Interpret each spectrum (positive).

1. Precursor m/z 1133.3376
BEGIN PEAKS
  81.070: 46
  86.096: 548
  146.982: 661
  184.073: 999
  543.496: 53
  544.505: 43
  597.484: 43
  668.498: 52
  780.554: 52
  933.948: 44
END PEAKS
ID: Unassigned. Retention 9.1 min.

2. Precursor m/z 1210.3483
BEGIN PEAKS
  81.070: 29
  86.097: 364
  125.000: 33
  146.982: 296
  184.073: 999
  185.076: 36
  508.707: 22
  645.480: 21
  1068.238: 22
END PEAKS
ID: Unknown. Retention 9.4 min.

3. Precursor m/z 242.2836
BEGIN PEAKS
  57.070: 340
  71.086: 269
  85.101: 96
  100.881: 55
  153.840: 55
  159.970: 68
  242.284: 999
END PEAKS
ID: Composition C16H36N+; not identified further. Estimated probability 1.00. Retention 9.1 min.
Fragment ions: 57.070: C4H9+ (loss of C12H27N) | 71.086: C5H11+ (loss of C11H25N) | 85.101: C6H13+ (loss of C10H23N) | 242.284: C16H36N+ precursor

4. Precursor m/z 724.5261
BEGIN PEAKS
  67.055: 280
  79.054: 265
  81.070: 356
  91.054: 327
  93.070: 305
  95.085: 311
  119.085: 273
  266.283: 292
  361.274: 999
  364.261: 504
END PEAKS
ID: Composition C41H75NO7P+; not identified further. Estimated probability 1.00. Retention 9.2 min.
Fragment ions: 67.055: C5H7+ | 79.054: C6H7+ | 81.070: C6H9+ | 91.054: C7H7+ | 93.070: C7H9+ | 95.085: C7H11+ | 119.085: C9H11+ | 266.283: C18H36N+ | 361.274: C23H37O3+

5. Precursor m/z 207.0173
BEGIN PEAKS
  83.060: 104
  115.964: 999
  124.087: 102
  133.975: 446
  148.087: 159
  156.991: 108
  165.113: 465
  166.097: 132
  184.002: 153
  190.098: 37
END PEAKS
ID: Not annotated. Retention 9.7 min.

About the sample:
Sample origin: Homo sapiens
Instrument: Q Exactive
Study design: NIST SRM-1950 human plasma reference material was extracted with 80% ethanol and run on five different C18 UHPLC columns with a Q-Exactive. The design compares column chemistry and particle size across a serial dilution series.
Sample metadata: dose: dilution factor 625; extract: 80% ethanol; material: serum (NIST SRM 1950); method: Kinetex 1.3 um C18
Dataset: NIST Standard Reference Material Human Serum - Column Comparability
